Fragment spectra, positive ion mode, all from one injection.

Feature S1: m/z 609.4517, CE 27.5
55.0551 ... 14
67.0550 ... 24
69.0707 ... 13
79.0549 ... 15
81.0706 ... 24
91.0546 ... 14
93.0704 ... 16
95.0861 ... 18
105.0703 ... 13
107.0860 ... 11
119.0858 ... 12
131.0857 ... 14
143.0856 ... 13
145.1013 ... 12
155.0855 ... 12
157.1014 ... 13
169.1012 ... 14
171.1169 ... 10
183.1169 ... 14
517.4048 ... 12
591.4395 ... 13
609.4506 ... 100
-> Composition C39H61O5+; not identified further.

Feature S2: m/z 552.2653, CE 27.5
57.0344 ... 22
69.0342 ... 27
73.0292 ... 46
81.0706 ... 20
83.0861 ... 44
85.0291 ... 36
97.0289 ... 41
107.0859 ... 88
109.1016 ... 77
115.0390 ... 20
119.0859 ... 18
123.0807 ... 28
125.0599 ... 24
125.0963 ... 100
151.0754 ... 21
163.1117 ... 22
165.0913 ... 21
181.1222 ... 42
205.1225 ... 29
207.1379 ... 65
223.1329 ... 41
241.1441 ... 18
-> C24H42NO13+; most likely C24H38O13 as [M+NH4]+. No structure assigned.

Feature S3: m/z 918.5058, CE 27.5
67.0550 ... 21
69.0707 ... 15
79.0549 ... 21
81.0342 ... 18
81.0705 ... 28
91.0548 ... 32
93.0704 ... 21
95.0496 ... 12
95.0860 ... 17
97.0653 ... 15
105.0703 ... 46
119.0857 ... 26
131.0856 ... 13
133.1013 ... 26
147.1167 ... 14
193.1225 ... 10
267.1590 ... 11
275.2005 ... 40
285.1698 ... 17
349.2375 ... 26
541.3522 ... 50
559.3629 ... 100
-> C45H76NO18+; most likely C45H72O18 as [M+NH4]+. No structure assigned.

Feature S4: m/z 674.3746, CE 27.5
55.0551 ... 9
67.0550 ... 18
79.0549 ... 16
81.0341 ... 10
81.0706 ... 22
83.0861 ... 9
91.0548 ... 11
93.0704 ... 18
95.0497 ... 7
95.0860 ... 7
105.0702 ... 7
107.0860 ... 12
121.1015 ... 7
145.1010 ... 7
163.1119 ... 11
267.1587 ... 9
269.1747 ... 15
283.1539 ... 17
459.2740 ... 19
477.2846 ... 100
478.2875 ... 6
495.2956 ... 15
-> C33H56NO13+; most likely C33H52O13 as [M+NH4]+. No structure assigned.

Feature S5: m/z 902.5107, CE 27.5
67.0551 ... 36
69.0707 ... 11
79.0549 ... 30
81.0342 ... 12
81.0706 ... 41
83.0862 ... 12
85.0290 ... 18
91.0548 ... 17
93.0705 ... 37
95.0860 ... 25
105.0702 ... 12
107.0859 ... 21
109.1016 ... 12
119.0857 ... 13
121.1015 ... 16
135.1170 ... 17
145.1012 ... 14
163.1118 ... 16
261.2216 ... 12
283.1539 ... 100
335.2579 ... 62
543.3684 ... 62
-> C45H76NO17+; most likely C45H72O17 as [M+NH4]+. No structure assigned.

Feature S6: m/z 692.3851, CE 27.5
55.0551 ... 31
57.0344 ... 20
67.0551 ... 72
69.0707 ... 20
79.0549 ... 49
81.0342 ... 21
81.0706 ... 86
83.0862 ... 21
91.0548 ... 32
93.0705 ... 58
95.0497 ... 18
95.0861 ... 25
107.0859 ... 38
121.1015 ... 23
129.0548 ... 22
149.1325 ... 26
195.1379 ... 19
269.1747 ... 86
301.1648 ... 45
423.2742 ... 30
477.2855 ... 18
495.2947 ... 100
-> C33H58NO14+; most likely C33H54O14 as [M+NH4]+. No structure assigned.

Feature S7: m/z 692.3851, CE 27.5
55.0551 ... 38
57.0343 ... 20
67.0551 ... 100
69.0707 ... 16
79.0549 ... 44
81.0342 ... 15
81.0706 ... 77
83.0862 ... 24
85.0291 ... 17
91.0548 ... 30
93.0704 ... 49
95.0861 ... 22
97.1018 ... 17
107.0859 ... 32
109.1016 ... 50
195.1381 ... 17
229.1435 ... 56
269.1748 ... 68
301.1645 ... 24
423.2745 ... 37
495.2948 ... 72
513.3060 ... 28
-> C33H58NO14+; most likely C33H54O14 as [M+NH4]+. No structure assigned.

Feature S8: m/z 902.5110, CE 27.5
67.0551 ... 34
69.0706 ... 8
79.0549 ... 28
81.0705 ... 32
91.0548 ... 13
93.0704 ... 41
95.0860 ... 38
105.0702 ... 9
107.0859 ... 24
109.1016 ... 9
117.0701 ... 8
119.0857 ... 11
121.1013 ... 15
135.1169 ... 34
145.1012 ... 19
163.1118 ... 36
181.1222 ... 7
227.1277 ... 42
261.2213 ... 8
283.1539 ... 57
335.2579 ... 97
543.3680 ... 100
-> C45H76NO17+; most likely C45H72O17 as [M+NH4]+. No structure assigned.

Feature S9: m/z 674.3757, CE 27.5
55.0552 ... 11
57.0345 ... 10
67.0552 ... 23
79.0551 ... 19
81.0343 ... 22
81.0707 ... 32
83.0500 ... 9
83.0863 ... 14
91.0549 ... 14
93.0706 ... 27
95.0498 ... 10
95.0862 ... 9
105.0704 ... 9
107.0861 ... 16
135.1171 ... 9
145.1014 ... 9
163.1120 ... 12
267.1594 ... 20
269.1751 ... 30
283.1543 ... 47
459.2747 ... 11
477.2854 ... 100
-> C33H56NO13+; most likely C33H52O13 as [M+NH4]+. No structure assigned.

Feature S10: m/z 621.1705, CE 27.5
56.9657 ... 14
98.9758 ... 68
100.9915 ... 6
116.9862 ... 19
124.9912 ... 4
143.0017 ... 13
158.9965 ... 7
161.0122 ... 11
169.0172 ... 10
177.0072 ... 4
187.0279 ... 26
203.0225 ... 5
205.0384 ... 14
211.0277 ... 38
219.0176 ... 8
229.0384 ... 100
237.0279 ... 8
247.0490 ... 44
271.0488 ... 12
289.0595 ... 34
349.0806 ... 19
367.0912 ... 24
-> Unassigned.

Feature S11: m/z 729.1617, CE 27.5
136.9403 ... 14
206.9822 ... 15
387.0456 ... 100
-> No confident match or formula.

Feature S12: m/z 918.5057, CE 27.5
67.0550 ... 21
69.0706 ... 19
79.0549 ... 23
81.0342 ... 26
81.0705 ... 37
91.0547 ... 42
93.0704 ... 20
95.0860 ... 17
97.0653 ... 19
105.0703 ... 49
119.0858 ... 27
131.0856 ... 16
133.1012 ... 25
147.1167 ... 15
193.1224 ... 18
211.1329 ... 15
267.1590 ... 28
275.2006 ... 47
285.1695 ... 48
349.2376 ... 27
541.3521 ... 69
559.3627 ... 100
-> C45H76NO18+; most likely C45H72O18 as [M+NH4]+. No structure assigned.

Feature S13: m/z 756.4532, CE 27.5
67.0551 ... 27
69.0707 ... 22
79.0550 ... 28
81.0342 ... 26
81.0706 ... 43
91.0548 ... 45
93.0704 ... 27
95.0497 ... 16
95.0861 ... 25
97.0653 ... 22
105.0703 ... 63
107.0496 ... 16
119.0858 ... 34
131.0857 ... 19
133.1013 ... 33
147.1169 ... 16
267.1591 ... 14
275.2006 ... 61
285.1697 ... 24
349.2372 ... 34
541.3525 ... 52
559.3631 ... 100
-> C39H66NO13+; most likely C39H62O13 as [M+NH4]+. No structure assigned.

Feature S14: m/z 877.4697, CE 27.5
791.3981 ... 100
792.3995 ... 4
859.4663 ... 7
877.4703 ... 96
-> Not annotated.

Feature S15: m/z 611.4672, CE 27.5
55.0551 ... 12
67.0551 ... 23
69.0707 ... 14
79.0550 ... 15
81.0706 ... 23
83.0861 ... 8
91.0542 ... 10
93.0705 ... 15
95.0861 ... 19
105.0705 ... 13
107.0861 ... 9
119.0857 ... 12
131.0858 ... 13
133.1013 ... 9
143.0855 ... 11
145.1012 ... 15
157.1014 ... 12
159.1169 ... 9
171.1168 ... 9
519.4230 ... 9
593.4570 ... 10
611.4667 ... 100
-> Composition C39H63O5+; not identified further.

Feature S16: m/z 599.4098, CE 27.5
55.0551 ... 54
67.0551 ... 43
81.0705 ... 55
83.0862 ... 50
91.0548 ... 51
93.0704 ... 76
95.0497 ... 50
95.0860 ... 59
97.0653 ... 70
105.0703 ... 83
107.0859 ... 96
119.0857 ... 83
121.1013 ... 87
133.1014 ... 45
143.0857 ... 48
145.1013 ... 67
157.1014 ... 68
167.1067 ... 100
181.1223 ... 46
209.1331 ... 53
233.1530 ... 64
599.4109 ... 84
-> Composition C40H55O4+; not identified further. Class: Prenol lipids.

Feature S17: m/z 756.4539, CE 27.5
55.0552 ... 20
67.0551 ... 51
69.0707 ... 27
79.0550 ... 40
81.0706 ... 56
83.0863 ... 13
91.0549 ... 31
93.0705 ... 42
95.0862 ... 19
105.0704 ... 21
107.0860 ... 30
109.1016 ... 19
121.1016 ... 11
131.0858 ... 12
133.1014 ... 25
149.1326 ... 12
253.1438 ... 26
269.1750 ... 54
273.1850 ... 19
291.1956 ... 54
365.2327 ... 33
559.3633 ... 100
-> C39H66NO13+; most likely C39H62O13 as [M+NH4]+. No structure assigned.

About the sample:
Study organism: Bergenia purpurascens
Mass spectrometer: Q Exactive
Study: Reference metabolome of Bergenia purpurascens, several tissues, redundant spectra removed
